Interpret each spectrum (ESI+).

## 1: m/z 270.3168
270.3169 100 C18H40N+ (precursor)
186.2214 47 C12H28N+
254.2465 8
184.2039 4
102.1309 4
Result: The ion is C18H40N+. Likely class: Organonitrogen compounds. Estimated probability 1.00. Retention 10.3 min.

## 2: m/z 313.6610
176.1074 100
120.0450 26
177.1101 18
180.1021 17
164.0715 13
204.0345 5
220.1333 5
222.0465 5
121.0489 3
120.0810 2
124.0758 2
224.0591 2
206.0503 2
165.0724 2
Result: No confident match or formula. Retention 5.3 min.

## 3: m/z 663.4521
495.2659 100 C30H40O4P+
551.3281 54 C34H48O4P+
439.2039 29 C26H32O4P+
496.2702 28
552.3312 27
607.3838 25
158.9655 11
608.3915 10
226.9529 10
663.4532 9 C42H64O4P+ (precursor)
383.1436 6 C22H24O4P+
440.2092 6
553.3341 4
90.9779 4
Result: [M+H]+, C42H63O4P, c1(C(C)(C)C)ccc(OP(=O)(Oc2ccc(C(C)(C)C)cc2C(C)(C)C)Oc2ccc(C(C)(C)C)cc2C(C)(C)C)c(C(C)(C)C)c1, Tris(2,4-di-tert-butylphenyl)phosphate [level 2]. (Organic phosphoric acids and derivatives). Retention 10.9 min.

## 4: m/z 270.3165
270.3159 100 C18H40N+ (precursor)
186.2226 36 C12H28N+
187.2267 5
184.2070 3 C12H26N+
102.1276 3 C6H16N+
Result: The ion is C18H40N+. Likely class: Organonitrogen compounds. Estimated probability 1.00. Retention 6.0 min.

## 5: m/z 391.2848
355.2636 100 C24H35O2+
309.2585 78 C23H33+
327.2687 77 C23H35O+
161.1326 66 C12H17+
147.1173 56 C11H15+
215.1798 55 C16H23+
337.2532 46 C24H33O+
199.1487 42 C15H19+
133.1020 34 C10H13+
356.2682 33
159.1166 32 C12H15+
201.1646 32 C15H21+
145.1020 29 C11H13+
213.1640 29 C16H21+
Result: 12-Ketolithocholic acid, C24H38O4, [M+H]+, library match (level 2). SMILES CC(CCC(=O)O)C1CCC2C3CCC4CC(O)CCC4(C)C3CC(=O)C12C. Compound class: Lipids and lipid-like molecules > Steroids and steroid derivatives. Retention 5.4 min.

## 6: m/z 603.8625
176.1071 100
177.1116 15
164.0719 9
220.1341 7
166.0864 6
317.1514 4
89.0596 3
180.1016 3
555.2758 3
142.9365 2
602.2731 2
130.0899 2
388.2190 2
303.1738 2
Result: Unknown. Retention 5.5 min.

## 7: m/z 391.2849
309.2586 100 C23H33+
145.1017 67 C11H13+
355.2635 48 C24H35O2+
199.1487 29 C15H19+
149.1332 28 C11H17+
310.2611 24
215.1799 21 C16H23+
213.1644 20 C16H21+
337.2533 20 C24H33O+
147.1176 20 C11H15+
201.1641 19 C15H21+
159.1175 18 C12H15+
227.1802 14 C17H23+
161.1329 12 C12H17+
Result: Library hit: 12-Ketolithocholic acid; C24H38O4; [M+H]+; CC(CCC(=O)O)C1CCC2C3CCC4CC(O)CCC4(C)C3CC(=O)C12C. Compound class: Lipids and lipid-like molecules > Steroids and steroid derivatives. Retention 5.6 min.

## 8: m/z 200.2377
200.2379 100 C13H30N+ (precursor)
116.1439 29 C7H18N+
171.0984 4
163.0355 4
96.9348 4
Result: The ion is C13H30N+. Likely class: Organonitrogen compounds. Estimated probability 0.99. Retention 12.1 min.

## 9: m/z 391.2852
355.2632 100 C24H35O2+
213.1644 35 C16H21+
356.2661 28
145.1021 20 C11H13+
161.1335 20 C12H17+
147.1166 17 C11H15+
159.1168 16 C12H15+
133.1016 15 C10H13+
107.0861 15 C8H11+
119.0858 12 C9H11+
131.0860 11 C10H11+
261.1869 10 C17H25O2+
135.1180 10 C10H15+
171.1172 10 C13H15+
Result: Neutral formula C24H40O5 ([M+H-H2O]+); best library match cholic acid, SMILES CC(CCC(=O)O)C1CCC2C3C(O)CC4CC(O)CCC4(C)C3CC(O)C12C. Compound class: Lipids and lipid-like molecules / Steroids and steroid derivatives. Retention 5.2 min.

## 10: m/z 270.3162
270.3156 100 C18H40N+ (precursor)
186.2215 26 C12H28N+
187.2255 7
254.2490 6
100.0731 5
102.1267 4
Result: The ion is C18H40N+. Likely class: Organonitrogen compounds. Estimated probability 1.00. Retention 10.8 min.

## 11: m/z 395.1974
289.1555 100 C16H21N2O3+
229.1346 56 C14H17N2O+
107.0496 32 C7H7O+
290.1593 18
230.1373 9
271.1451 7 C16H19N2O2+
152.0710 7 C8H10NO2+
243.1514 5
166.0876 5 C9H12NO2+
273.1260 5
174.0914 3
272.1299 3
288.1500 3
108.0531 3
Result: Ion C23H27N2O4+, likely [M+H]+ of C23H26N2O4; structure open. Estimated probability 0.97. Retention 4.9 min.

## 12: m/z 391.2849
355.2641 100 C24H35O2+
147.1178 90 C11H15+
327.2690 74 C23H35O+
337.2525 71 C24H33O+
215.1805 66 C16H23+
309.2577 59 C23H33+
161.1339 56 C12H17+
176.1084 54
159.1171 53 C12H15+
199.1498 53
201.1650 52 C15H21+
133.1019 44 C10H13+
213.1633 43 C16H21+
187.1490 37 C14H19+
Result: Level 2: 12-Ketolithocholic acid | C24H38O4 | [M+H]+ | CC(CCC(=O)O)C1CCC2C3CCC4CC(O)CCC4(C)C3CC(=O)C12C. Class: Lipids and lipid-like molecules > Steroids and steroid derivatives. Retention 5.4 min.

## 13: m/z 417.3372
399.3250 100 C27H43O2+
381.3151 78 C27H41O+
145.1020 41 C11H13+
159.1176 40 C12H15+
255.2125 35 C19H27+
213.1649 30 C16H21+
227.1792 29 C17H23+
382.3176 27
400.3293 26
199.1490 23 C15H19+
161.1321 20 C12H17+
131.0856 20 C10H11+
253.1930 19
363.3036 17 C27H39+
Result: Ion C27H45O3+, likely [M+H-2H2O]+ of C27H48O5; structure open. Likely class: Steroids and steroid derivatives. Estimated probability 0.87. Retention 5.3 min.
Candidates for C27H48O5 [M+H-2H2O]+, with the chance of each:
  CC(CO)CC(O)CC(C)C1CCC2C3C(O)CC4CC(O)CCC4(C)C3CC(O)C12C (0.06)
  Latimerol, CC(CCCC(CO)CO)C1CCC2C3C(O)CC4CC(O)CCC4(C)C3CC(O)C12C (0.05)
  5beta-Bufol, CC(CCCC(C)(O)CO)C1CCC2C3C(O)CC4CC(O)CCC4(C)C3CC(O)C12C (0.04)
  something else (0.85)

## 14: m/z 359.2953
135.1172 100 C10H15+
149.1332 73 C11H17+
121.1014 64 C9H13+
109.1016 58 C8H13+
107.0862 48 C8H11+
95.0858 48 C7H11+
163.1488 37 C12H19+
359.2937 29 C24H39O2+ (precursor)
93.0702 29 C7H9+
81.0701 28 C6H9+
133.1011 28 C10H13+
147.1175 24 C11H15+
161.1328 20 C12H17+
175.1486 19 C13H19+
Result: The ion is C24H39O2+. Likely class: Steroids and steroid derivatives. Estimated probability 1.00. Retention 6.8 min.

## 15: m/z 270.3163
270.3165 100 C18H40N+ (precursor)
186.2219 31 C12H28N+
184.2068 5 C12H26N+
187.2268 5
254.2456 3
Result: The ion is C18H40N+. Likely class: Organonitrogen compounds. Estimated probability 0.99. Retention 10.3 min.

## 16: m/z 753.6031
359.2949 100 C24H39O2+
360.2985 28
149.1326 19 C11H17+
341.2862 17 C24H37O+
177.1638 13 C13H21+
263.2020 12 C17H27O2+
249.1860 11 C16H25O2+
163.1487 11 C12H19+
323.2766 11
181.1240 10
121.1018 9 C9H13+
135.1170 9 C10H15+
357.2799 9 C24H37O2+
195.1390 9 C12H19O2+
Result: The ion is C48H81O6+. Likely class: Steroids and steroid derivatives. Estimated probability 1.00. Retention 6.9 min.

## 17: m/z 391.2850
309.2580 100 C23H33+
145.1017 58 C11H13+
355.2635 52 C24H35O2+
310.2614 26
337.2530 25 C24H33O+
199.1486 22 C15H19+
149.1329 21 C11H17+
215.1801 20 C16H23+
213.1643 18 C16H21+
201.1641 16 C15H21+
147.1171 16 C11H15+
159.1172 14 C12H15+
356.2664 13
161.1331 12 C12H17+
Result: Putatively 12-Ketolithocholic acid (C24H38O4, [M+H]+): CC(CCC(=O)O)C1CCC2C3CCC4CC(O)CCC4(C)C3CC(=O)C12C. Class: Lipids and lipid-like molecules / Steroids and steroid derivatives. Retention 5.6 min.

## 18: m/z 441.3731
163.1484 100 C12H19+
203.1801 84 C15H23+
161.1328 78 C12H17+
175.1486 73 C13H19+
95.0857 73 C7H11+
229.1955 71 C17H25+
135.1172 71 C10H15+
121.1015 65 C9H13+
215.1800 61 C16H23+
149.1328 61 C11H17+
107.0860 57 C8H11+
147.1171 55 C11H15+
423.3618 55 C30H47O+
189.1642 52 C14H21+
Result: [M+H]+, C30H48O2, CC1(C)C=CC2(C)CCC3(C)C(=CCC4C5(C)CCC(O)C(C)(CO)C5CCC43C)C2C1, Soyaspongenol C [level 2]. Class: Lipids and lipid-like molecules / Prenol lipids. Retention 7.2 min.

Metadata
Species: Homo sapiens
Acquired on: maXis
Preparation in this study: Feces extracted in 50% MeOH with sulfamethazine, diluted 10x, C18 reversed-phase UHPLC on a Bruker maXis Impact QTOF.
Sample: clinical group: HIV infection with opioid and methamphetamine addiction; treatment: no buffer; material: feces; extract: 50% methanol; method: C18 RP-UHPLC, Bruker maXis Impact
Data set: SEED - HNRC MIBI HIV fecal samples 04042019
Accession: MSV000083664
